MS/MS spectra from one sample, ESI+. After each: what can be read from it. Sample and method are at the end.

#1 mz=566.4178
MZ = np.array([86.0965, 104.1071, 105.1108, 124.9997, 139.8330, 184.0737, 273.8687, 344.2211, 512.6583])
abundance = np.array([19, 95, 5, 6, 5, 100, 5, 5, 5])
Level 3: LPC 21:0 | C29H60NO7P | [M+H]+. It comes off at 476 s.
Peak assignments: 344.2211: C14H35NO6P+; 184.0737: C5H15NO4P+; 124.9997: C2H6O4P+; 104.1071: C5H14NO+; 86.0965: C5H12N+

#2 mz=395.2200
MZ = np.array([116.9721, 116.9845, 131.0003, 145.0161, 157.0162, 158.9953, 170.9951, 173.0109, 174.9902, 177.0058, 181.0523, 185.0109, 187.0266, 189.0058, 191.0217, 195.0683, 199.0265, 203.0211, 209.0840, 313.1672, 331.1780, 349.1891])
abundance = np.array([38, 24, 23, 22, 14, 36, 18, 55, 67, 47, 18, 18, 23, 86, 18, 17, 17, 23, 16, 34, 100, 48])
Unknown. It comes off at 492 s.

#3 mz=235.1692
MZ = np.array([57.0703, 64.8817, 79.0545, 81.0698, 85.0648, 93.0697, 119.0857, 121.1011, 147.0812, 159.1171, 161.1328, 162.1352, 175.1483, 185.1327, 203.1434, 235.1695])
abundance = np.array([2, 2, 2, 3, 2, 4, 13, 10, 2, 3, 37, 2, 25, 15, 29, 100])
The ion is C15H23O2+. It comes off at 521 s.
Peak assignments: 235.1695: C15H23O2+ (precursor); 203.1434: C14H19O+ (CH4O lost); 185.1327: C14H17+ (CH6O2 lost); 175.1483: C13H19+ (C2H4O2 lost); 161.1328: C12H17+ (C3H6O2 lost); 159.1171: C12H15+ (C3H8O2 lost); 147.0812: C10H11O+ (C5H12O lost); 121.1011: C9H13+; 119.0857: C9H11+; 93.0697: C7H9+; 85.0648: C5H9O+; 81.0698: C6H9+; 79.0545: C6H7+; 57.0703: C4H9+

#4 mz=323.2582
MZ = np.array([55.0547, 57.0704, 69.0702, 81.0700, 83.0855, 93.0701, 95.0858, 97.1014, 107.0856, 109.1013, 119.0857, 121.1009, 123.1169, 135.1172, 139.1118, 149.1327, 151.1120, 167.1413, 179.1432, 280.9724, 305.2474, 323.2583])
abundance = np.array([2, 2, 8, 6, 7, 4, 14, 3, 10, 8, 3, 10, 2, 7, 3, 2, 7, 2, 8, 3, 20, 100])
The ion is C20H35O3+. It comes off at 475 s.
Peak assignments: 323.2583: C20H35O3+ (precursor); 305.2474: C20H33O2+ (H2O lost); 179.1432: C12H19O+; 151.1120: C10H15O+; 149.1327: C11H17+; 139.1118: C9H15O+; 135.1172: C10H15+; 123.1169: C9H15+; 121.1009: C9H13+; 119.0857: C9H11+; 109.1013: C8H13+; 107.0856: C8H11+; 97.1014: C7H13+; 95.0858: C7H11+; 93.0701: C7H9+; 83.0855: C6H11+; 81.0700: C6H9+; 69.0702: C5H9+; 57.0704: C4H9+; 55.0547: C4H7+

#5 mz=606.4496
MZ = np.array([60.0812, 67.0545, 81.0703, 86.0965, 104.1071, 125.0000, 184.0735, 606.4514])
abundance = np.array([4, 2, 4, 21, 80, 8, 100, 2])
lysophosphatidylcholine; LPC 24:1; C32H64NO7P; [M+H]+. It comes off at 502 s.
Peak assignments: 606.4514: C32H65NO7P+ (precursor); 184.0735: C5H15NO4P+; 125.0000: C2H6O4P+; 104.1071: C5H14NO+; 86.0965: C5H12N+; 81.0703: C6H9+

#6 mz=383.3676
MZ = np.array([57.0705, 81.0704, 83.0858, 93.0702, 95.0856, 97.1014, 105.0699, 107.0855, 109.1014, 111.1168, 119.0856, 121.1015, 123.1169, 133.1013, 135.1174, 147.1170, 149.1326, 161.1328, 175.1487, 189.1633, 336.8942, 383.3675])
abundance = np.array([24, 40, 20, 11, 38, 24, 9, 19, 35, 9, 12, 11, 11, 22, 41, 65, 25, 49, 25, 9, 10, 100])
The ion is C28H47+. Class: Steroids and steroid derivatives. It comes off at 519 s.
Peak assignments: 383.3675: C28H47+ (precursor); 189.1633: C14H21+; 175.1487: C13H19+; 161.1328: C12H17+; 149.1326: C11H17+; 147.1170: C11H15+; 135.1174: C10H15+; 133.1013: C10H13+; 123.1169: C9H15+; 121.1015: C9H13+; 119.0856: C9H11+; 111.1168: C8H15+; 109.1014: C8H13+; 107.0855: C8H11+; 105.0699: C8H9+; 97.1014: C7H13+; 95.0856: C7H11+; 93.0702: C7H9+; 83.0858: C6H11+; 81.0704: C6H9+; 57.0705: C4H9+
Ranked candidates: Campesterol, CC(C)C(C)CCC(C)C1CCC2C3CC=C4CC(O)CCC4(C)C3CCC12C as [M+H-H2O]+ 0.26; 6alpha-hydroxycampestanol, CC(C)C(C)CCC(C)C1CCC2C3CC(O)C4CC(O)CCC4(C)C3CCC12C as [M+H-2H2O]+ 0.04; none of these 0.70

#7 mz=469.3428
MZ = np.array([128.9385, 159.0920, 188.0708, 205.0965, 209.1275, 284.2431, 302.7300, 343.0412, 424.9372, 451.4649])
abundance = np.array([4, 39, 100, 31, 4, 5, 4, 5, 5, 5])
Ion C29H45N2O3+, likely [M+H]+ of C29H44N2O3; structure open. Class: Carboxylic acids and derivatives. It comes off at 481 s.
Peak assignments: 205.0965: C11H13N2O2+; 188.0708: C11H10NO2+; 159.0920: C10H11N2+

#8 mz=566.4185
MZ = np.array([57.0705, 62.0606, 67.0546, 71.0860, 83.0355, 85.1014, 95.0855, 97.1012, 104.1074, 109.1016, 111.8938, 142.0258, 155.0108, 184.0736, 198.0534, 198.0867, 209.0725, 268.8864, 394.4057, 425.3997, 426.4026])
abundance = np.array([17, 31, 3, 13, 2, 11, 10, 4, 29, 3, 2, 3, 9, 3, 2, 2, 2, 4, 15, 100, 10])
Level 3: LPE 24:0 | C29H60NO7P | [M+H]+. It comes off at 531 s.
Peak assignments: 425.3997: C27H53O3+; 394.4057: C26H52NO+; 155.0108: C3H8O5P+; 97.1012: C7H13+; 95.0855: C7H11+; 85.1014: C6H13+; 71.0860: C5H11+; 62.0606: C2H8NO+; 57.0705: C4H9+

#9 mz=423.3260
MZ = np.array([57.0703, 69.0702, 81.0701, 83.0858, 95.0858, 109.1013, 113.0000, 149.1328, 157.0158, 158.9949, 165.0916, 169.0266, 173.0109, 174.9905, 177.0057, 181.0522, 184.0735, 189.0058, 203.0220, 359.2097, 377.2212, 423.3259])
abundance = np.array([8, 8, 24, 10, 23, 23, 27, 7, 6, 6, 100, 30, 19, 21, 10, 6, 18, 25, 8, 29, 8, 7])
The ion is C29H43O2+. Class: Prenol lipids. It comes off at 532 s.
Peak assignments: 423.3259: C29H43O2+ (precursor); 165.0916: C10H13O2+; 149.1328: C11H17+; 109.1013: C8H13+; 95.0858: C7H11+; 83.0858: C6H11+; 81.0701: C6H9+; 69.0702: C5H9+; 57.0703: C4H9+
Ranked candidates: Vatiquinone, CC(C)=CCCC(C)=CCCC(C)=CCCC(C)(O)CCC1=C(C)C(=O)C(C)=C(C)C1=O as [M+H-H2O]+ 0.30; CC(C)=CCCC(C)=CC=CC(C)=CCCC1(C)CCc2c(C)c(O)c(C)c(C)c2O1 as [M+H]+ 0.13; CC(C=CC1C(C)CCCC1(C)C)=CC=CC1(C)CCc2c(C)c(O)c(C)c(C)c2O1 as [M+H]+ 0.05; none of these 0.52

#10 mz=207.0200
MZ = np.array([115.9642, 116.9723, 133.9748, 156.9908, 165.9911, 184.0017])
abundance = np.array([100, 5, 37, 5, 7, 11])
Unassigned. It comes off at 489 s.

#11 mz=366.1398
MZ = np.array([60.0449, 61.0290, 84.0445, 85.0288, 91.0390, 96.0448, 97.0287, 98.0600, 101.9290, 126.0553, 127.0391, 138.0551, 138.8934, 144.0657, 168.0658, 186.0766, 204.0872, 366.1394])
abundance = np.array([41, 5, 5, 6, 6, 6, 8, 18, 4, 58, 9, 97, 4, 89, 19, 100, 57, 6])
The ion is C14H24NO10+. Class: Organooxygen compounds. It comes off at 543 s.
Peak assignments: 366.1394: C14H24NO10+ (precursor); 204.0872: C8H14NO5+; 186.0766: C8H12NO4+; 168.0658: C8H10NO3+; 144.0657: C6H10NO3+; 138.0551: C7H8NO2+; 127.0391: C6H7O3+; 126.0553: C6H8NO2+; 98.0600: C5H8NO+; 97.0287: C5H5O2+; 96.0448: C5H6NO+; 91.0390: C3H7O3+; 85.0288: C4H5O2+; 84.0445: C4H6NO+; 61.0290: C2H5O2+; 60.0449: C2H6NO+

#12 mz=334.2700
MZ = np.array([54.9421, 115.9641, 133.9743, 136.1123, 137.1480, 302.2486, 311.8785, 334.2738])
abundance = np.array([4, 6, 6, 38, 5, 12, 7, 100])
Unknown. It comes off at 506 s.

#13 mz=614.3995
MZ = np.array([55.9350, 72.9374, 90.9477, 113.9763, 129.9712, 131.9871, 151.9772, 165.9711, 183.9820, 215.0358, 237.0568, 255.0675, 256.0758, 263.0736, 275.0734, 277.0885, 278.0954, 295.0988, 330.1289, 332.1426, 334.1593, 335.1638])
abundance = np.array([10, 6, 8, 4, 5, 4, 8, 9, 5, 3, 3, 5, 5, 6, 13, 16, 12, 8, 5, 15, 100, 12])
No annotation. It comes off at 471 s.

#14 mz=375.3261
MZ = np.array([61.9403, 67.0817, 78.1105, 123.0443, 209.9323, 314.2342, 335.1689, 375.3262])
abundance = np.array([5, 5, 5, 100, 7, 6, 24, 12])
Unknown. It comes off at 537 s.

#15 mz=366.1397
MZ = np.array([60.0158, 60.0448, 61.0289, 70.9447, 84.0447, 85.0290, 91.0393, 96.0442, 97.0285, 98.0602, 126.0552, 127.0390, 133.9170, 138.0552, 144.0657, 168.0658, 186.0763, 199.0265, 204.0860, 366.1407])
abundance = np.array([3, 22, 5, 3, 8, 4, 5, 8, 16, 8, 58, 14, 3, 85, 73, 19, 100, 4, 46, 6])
The ion is C14H24NO10+. Class: Organooxygen compounds. It comes off at 512 s.
Peak assignments: 366.1407: C14H24NO10+ (precursor); 204.0860: C8H14NO5+; 186.0763: C8H12NO4+; 168.0658: C8H10NO3+; 144.0657: C6H10NO3+; 138.0552: C7H8NO2+; 127.0390: C6H7O3+; 126.0552: C6H8NO2+; 98.0602: C5H8NO+; 97.0285: C5H5O2+; 96.0442: C5H6NO+; 91.0393: C3H7O3+; 84.0447: C4H6NO+; 61.0289: C2H5O2+; 60.0448: C2H6NO+

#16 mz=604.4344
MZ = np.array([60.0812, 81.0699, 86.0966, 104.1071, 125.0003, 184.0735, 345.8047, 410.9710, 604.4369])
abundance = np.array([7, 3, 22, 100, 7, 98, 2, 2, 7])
lysophosphatidylcholine; LPC 24:2; C32H62NO7P; [M+H]+. The chain is known only by its carbons and double bonds. It comes off at 470 s.
Peak assignments: 604.4369: C32H63NO7P+ (precursor); 184.0735: C5H15NO4P+; 125.0003: C2H6O4P+; 104.1071: C5H14NO+; 86.0966: C5H12N+; 60.0812: C3H10N+

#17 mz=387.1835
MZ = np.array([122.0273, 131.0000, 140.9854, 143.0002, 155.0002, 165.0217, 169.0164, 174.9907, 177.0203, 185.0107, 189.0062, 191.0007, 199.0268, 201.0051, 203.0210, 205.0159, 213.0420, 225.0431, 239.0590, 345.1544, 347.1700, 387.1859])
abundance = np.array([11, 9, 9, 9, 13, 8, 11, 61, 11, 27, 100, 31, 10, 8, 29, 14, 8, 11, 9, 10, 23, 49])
No confident match or formula. It comes off at 475 s.

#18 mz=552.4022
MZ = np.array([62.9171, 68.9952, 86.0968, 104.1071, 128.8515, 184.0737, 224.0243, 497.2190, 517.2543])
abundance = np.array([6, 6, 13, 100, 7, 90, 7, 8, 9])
[M+H]+ of LPC 20:0, C28H58NO7P (rule-based lipid annotation). It comes off at 478 s.
Peak assignments: 184.0737: C5H15NO4P+; 104.1071: C5H14NO+; 86.0968: C5H12N+

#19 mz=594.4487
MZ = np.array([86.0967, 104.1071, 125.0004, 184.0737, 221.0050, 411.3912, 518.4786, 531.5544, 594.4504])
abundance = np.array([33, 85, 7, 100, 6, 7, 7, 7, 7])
LPC 23:0, C31H64NO7P, [M+H]+; lysophosphatidylcholine by its class-specific fragments. It comes off at 524 s.
Peak assignments: 594.4504: C31H65NO7P+ (precursor); 184.0737: C5H15NO4P+; 125.0004: C2H6O4P+; 104.1071: C5H14NO+; 86.0967: C5H12N+

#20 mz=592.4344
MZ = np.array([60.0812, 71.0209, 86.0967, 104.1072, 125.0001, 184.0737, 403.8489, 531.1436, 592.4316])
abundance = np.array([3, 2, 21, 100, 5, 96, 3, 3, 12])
Lipid: LPC 23:1 (C31H62NO7P, [M+H]+). It comes off at 479 s.
Peak assignments: 592.4316: C31H63NO7P+ (precursor); 184.0737: C5H15NO4P+; 125.0001: C2H6O4P+; 104.1072: C5H14NO+; 86.0967: C5H12N+

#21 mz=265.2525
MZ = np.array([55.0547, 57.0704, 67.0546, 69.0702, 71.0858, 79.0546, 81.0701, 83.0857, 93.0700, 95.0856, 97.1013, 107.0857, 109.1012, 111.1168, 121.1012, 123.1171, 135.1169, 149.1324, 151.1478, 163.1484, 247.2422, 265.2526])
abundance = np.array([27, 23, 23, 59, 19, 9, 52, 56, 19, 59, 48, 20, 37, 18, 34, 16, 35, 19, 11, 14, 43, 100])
[M+H-H2O]+ of FA 18:1, C18H34O2; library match, given at the level the spectrum supports. Compound class: fatty acid. It comes off at 498 s.
Peak assignments: 265.2526: C18H33O+ (precursor); 247.2422: C18H31+ (H2O lost); 163.1484: C12H19+; 151.1478: C11H19+; 149.1324: C11H17+; 135.1169: C10H15+; 123.1171: C9H15+; 121.1012: C9H13+; 111.1168: C8H15+; 109.1012: C8H13+; 107.0857: C8H11+; 97.1013: C7H13+; 95.0856: C7H11+; 93.0700: C7H9+; 83.0857: C6H11+; 81.0701: C6H9+; 79.0546: C6H7+; 71.0858: C5H11+; 69.0702: C5H9+; 67.0546: C5H7+; 57.0704: C4H9+; 55.0547: C4H7+

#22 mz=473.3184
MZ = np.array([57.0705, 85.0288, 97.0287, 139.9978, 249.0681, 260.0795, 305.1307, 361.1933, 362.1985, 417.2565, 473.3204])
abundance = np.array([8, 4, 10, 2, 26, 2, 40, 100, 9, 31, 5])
Ion C29H46O3P+, likely [M+H]+ of C29H45O3P; structure open. Class: Benzene and substituted derivatives. It comes off at 542 s.
Peak assignments: 473.3204: C29H46O3P+ (precursor); 417.2565: C25H38O3P+ (C4H8 lost); 361.1933: C21H30O3P+; 305.1307: C17H22O3P+; 249.0681: C13H14O3P+; 57.0705: C4H9+
Ranked candidates for C29H45O3P [M+H]+: CC(C)(C)c1ccc(OP(C)(=O)Oc2ccc(C(C)(C)C)cc2C(C)(C)C)c(C(C)(C)C)c1 0.25; bis(2,4-ditert-butylphenyl) methyl phosphite, COP(Oc1ccc(C(C)(C)C)cc1C(C)(C)C)Oc1ccc(C(C)(C)C)cc1C(C)(C)C 0.14; Cc1cc(C(C)(C)C)c(OP(O)Oc2ccc(C(C)(C)C)cc2C(C)(C)C)c(C(C)(C)C)c1 0.11; none of these 0.50

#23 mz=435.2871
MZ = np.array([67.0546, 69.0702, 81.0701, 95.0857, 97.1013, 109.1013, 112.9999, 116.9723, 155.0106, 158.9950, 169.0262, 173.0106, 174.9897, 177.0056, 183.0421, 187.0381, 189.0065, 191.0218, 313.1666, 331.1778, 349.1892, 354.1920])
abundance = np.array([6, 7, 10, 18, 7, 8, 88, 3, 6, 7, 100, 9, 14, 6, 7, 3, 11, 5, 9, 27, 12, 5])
Ion C22H44O6P+, likely [M+H]+ of C22H43O6P; structure open. It comes off at 491 s.
Peak assignments: 183.0421: C5H12O5P+; 169.0262: C4H10O5P+; 155.0106: C3H8O5P+; 112.9999: CH6O4P+; 109.1013: C8H13+; 97.1013: C7H13+; 95.0857: C7H11+; 81.0701: C6H9+; 69.0702: C5H9+; 67.0546: C5H7+
Ranked candidates for C22H43O6P [M+H]+: CCCCCCCCC=CCCCCCCC=COCC(O)COP(=O)(O)OC (in silico) 0.15; none of these 0.85

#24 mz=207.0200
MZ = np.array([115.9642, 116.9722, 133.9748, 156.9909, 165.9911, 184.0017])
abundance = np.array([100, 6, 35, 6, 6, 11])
Not annotated. It comes off at 520 s.

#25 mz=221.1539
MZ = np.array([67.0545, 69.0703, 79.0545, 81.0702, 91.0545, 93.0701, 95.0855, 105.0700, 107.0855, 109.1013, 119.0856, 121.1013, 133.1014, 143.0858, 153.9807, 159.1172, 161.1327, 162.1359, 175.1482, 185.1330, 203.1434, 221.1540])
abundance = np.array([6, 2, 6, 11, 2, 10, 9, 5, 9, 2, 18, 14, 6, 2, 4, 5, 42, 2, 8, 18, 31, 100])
The ion is C14H21O2+. It comes off at 469 s.
Peak assignments: 221.1540: C14H21O2+ (precursor); 203.1434: C14H19O+ (H2O lost); 185.1330: C14H17+ (2 H2O lost); 175.1482: C13H19+ (CH2O2 lost); 161.1327: C12H17+ (C2H4O2 lost); 159.1172: C12H15+ (C2H6O2 lost); 143.0858: C11H11+ (C3H10O2 lost); 133.1014: C10H13+ (C4H8O2 lost); 121.1013: C9H13+; 119.0856: C9H11+; 109.1013: C8H13+; 107.0855: C8H11+; 105.0700: C8H9+; 95.0855: C7H11+; 93.0701: C7H9+; 91.0545: C7H7+; 81.0702: C6H9+; 79.0545: C6H7+; 69.0703: C5H9+; 67.0545: C5H7+

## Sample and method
Organism or sample type: Mus musculus
MS platform: Q Exactive
Run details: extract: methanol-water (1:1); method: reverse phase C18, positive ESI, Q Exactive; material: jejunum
Study: ABX 3D Mouse Plates 1-16
Accession: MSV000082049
